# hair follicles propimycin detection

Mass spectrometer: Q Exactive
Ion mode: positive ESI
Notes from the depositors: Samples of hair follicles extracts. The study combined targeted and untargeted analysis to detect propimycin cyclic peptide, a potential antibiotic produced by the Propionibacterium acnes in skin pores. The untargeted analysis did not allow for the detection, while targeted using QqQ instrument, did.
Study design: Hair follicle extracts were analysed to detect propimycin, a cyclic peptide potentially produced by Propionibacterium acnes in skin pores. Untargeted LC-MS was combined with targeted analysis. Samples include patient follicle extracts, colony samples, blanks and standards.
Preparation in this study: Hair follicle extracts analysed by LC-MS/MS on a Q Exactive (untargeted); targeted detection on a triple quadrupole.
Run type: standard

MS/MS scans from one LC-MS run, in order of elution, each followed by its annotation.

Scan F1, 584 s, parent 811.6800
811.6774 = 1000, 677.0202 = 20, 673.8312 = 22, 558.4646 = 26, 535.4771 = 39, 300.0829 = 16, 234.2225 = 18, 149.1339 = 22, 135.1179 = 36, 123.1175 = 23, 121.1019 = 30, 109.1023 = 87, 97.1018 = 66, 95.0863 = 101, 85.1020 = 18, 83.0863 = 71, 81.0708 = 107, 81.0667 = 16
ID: Tentative composition C50H92NaO6+.

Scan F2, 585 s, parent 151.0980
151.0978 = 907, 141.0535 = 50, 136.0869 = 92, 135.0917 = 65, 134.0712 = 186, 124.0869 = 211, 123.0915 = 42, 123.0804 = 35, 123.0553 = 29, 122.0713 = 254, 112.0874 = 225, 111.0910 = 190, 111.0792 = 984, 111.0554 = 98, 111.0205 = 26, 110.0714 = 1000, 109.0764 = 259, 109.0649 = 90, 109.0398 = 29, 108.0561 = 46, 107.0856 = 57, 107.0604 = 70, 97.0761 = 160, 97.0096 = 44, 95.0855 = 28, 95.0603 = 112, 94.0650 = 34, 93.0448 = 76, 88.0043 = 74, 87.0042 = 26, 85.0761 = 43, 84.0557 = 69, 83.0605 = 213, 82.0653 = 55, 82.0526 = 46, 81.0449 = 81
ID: Assigned ions: 122.0713 C6H8N3+, 112.0874 C5H10N3+, 110.0714 C5H8N3+, 109.0764 C6H9N2+. Ion formula C7H11N4+; adduct and structure open. Confidence 0.99.

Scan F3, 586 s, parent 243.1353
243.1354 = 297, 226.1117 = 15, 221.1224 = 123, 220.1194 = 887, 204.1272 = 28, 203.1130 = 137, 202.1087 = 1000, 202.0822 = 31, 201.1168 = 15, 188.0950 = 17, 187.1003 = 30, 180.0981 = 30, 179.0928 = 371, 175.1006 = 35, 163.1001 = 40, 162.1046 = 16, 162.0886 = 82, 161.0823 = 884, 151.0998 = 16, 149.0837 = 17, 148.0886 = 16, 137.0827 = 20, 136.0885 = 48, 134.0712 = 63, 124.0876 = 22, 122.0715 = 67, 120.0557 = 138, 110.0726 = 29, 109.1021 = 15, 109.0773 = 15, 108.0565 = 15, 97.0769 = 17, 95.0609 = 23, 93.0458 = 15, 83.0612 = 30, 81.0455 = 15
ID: Ion formula C12H15N6+; adduct and structure open. This ion alone may not settle the call. Confidence 0.97.

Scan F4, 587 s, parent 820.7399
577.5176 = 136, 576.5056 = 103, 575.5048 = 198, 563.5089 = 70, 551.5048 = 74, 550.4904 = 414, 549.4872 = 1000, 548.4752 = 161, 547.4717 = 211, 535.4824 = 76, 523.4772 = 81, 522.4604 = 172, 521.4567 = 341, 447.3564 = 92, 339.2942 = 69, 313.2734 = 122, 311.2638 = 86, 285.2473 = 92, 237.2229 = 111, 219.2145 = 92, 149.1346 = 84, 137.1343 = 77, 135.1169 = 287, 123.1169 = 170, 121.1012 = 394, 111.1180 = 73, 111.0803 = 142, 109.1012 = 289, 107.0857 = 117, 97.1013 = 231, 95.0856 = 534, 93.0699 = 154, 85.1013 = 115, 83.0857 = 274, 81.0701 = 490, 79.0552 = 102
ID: Level 3: TG 48:2 | C51H94O6 | [M+NH4]+.

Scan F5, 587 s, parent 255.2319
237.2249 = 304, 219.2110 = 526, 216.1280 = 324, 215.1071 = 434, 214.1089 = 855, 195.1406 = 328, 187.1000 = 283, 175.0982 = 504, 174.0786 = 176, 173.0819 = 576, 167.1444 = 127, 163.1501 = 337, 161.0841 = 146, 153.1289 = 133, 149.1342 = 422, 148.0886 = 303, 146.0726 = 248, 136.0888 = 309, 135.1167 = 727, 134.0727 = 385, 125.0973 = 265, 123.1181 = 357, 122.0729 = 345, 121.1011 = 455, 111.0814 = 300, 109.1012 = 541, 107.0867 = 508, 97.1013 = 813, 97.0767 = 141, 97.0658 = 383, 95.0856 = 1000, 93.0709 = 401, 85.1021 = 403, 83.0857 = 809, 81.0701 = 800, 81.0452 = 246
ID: Ion formula C16H31O2+; adduct and structure open. Confidence 1.00.
Possible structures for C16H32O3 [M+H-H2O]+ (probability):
0.14 16-hydroxypalmitic acid, O=C(O)CCCCCCCCCCCCCCCO
0.86 not listed

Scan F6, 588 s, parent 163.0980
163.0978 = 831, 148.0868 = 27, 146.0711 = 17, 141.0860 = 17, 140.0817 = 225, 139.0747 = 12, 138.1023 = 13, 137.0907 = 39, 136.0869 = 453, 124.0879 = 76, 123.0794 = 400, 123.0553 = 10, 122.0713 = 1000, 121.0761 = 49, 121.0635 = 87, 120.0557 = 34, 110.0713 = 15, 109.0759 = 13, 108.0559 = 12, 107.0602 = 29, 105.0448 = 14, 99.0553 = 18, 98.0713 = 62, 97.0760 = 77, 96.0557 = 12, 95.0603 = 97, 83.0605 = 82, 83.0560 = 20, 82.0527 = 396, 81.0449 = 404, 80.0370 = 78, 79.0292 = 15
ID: Ion formula C8H11N4+; adduct and structure open. Confidence 1.00.

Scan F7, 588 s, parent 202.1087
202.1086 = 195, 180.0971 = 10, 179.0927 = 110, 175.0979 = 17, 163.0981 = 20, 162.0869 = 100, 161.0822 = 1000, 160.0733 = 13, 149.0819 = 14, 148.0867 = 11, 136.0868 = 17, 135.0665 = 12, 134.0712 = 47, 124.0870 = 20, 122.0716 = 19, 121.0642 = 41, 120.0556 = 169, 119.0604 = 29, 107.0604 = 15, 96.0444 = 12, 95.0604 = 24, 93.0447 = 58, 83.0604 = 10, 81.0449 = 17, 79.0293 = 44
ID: Ion formula C10H12N5+; adduct and structure open. Confidence 0.99.

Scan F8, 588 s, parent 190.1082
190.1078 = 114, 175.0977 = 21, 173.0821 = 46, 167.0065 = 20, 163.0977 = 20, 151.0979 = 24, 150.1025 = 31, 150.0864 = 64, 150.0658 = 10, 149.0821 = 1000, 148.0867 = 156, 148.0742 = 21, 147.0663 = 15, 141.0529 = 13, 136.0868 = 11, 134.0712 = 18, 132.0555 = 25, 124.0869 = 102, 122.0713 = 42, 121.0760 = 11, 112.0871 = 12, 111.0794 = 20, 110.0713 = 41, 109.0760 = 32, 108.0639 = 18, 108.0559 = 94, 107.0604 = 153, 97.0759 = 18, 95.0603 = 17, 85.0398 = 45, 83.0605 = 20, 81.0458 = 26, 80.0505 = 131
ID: Fragment formulas: 149.0821 C7H9N4+, 148.0867 C8H10N3+. Ion formula C9H12N5+; adduct and structure open. Confidence 0.97.
